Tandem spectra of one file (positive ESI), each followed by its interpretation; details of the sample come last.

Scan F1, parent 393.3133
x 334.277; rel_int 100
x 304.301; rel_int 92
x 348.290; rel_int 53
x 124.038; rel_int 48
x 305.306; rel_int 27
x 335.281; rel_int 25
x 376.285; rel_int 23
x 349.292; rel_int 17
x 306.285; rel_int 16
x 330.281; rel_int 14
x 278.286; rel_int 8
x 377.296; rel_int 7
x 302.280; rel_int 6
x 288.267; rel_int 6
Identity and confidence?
Formula C23H40N2O3 ([M+H]+), rings plus double bonds: 5. No structure assigned. tR 5.9 min.
Peaks:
- 124.038 = C6H6NO2+
- 278.286 = C19H36N+ loss of C4H5NO3
- 288.267 = C20H34N+ loss of C3H7NO3
- 304.301 = C21H38N+ loss of C2H3NO3
- 330.281 = C22H36NO+ loss of CH5NO2
- 334.277 = C21H36NO2+ loss of C2H5NO
- 348.290 = C22H38NO2+ loss of CH3NO
- 376.285 = C23H38NO3+ loss of NH3

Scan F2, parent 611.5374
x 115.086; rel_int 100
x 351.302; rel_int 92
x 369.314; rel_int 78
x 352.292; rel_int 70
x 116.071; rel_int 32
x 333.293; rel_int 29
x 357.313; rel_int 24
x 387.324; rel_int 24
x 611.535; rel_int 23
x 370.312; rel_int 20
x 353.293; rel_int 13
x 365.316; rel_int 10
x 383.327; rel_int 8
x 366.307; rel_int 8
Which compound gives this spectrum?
C36H71N2O5+; most likely C36H70N2O5 as [M+H]+. No structure assigned. Class: Carboxylic acids and derivatives. Estimated probability 0.95. tR 6.1 min.
Peaks:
- 115.086 = C5H11N2O+
- 116.071 = C5H10NO2+
- 333.293 = C21H37N2O+
- 351.302 = C21H39N2O2+
- 357.313 = C20H41N2O3+
- 365.316 = C22H41N2O2+
- 369.314 = C21H41N2O3+
- 383.327 = C22H43N2O3+
- 387.324 = C21H43N2O4+
- 611.535 = precursor
Possible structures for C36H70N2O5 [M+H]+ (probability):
- 0.08 CCCCCCCCCCCCCC(CC(=O)NC(CCCN)C(=O)O)OC(=O)CCCCCCCCCCCC(C)C (in silico)
- 0.03 CCCCCCCCCCCCCCC(=O)OC(CCCCCCCCCCCCC)CC(=O)NC(CCCN)C(=O)O (in silico)
- 0.03 CC(C)CCCCCCCCCCCC(=O)OC(CCCCCCCCCCC(C)C)CC(=O)NC(CCCN)C(=O)O (in silico)
- 0.86 none of these

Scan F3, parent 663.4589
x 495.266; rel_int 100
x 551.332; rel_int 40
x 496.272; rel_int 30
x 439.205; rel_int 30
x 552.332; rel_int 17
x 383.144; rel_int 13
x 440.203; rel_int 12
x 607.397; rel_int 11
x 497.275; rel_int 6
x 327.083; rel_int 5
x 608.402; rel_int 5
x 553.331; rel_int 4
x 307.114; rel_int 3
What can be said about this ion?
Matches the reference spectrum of Tris(2,4-di-tert-butylphenyl)phosphate. Formula C42H63O4P, ion [M+H]+, structure CC(C)(C)c1ccc(OP(=O)(Oc2ccc(C(C)(C)C)cc2C(C)(C)C)Oc2ccc(C(C)(C)C)cc2C(C)(C)C)c(C(C)(C)C)c1. Class: Organic acids and derivatives > Organic phosphoric acids and derivatives. tR 7.1 min.
Peaks:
- 383.144 = C22H24O4P+
- 439.205 = C26H32O4P+
- 495.266 = C30H40O4P+ loss of C12H24
- 551.332 = C34H48O4P+ loss of C8H16
- 607.397 = C38H56O4P+ loss of C4H8

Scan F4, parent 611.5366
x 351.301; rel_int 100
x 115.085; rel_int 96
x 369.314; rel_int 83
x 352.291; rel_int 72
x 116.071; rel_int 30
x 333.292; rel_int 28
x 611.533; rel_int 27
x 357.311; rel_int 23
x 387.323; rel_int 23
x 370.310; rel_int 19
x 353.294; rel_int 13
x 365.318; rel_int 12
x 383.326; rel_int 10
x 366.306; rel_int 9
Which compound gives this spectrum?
C36H71N2O5+; most likely C36H70N2O5 as [M+H]+. No structure assigned. Class: Carboxylic acids and derivatives. Estimated probability 0.97. tR 6.0 min.
Peaks:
- 115.085 = C5H11N2O+
- 116.071 = C5H10NO2+
- 333.292 = C21H37N2O+
- 351.301 = C21H39N2O2+
- 357.311 = C20H41N2O3+
- 365.318 = C22H41N2O2+
- 369.314 = C21H41N2O3+
- 383.326 = C22H43N2O3+
- 387.323 = C21H43N2O4+
- 611.533 = precursor
Possible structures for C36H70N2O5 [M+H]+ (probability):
- 0.08 CCCCCCCCCCCCCC(CC(=O)NC(CCCN)C(=O)O)OC(=O)CCCCCCCCCCCC(C)C (in silico)
- 0.03 CCCCCCCCCCCCCCC(=O)OC(CCCCCCCCCCCCC)CC(=O)NC(CCCN)C(=O)O (in silico)
- 0.03 CC(C)CCCCCCCCCCCC(=O)OC(CCCCCCCCCCC(C)C)CC(=O)NC(CCCN)C(=O)O (in silico)
- 0.86 none of these

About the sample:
Species: Streptomyces sp. QL37
Acquired on: microTOF LC
Preparation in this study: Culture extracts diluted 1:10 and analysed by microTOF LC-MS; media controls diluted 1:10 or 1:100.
Study design: Extracts of Streptomyces sp. QL37 wild type, lug gene mutants and strains with lug genes expressed from an ermE promoter were grown on MM and R5 media and analysed alongside media controls and a lugdunomycin standard. The design tests the role of lug genes in lugdunomycin production.
Medium: R5 medium
Genotype: knockout of lugOII
Data set: Streptomyces species QL37 standards
Repository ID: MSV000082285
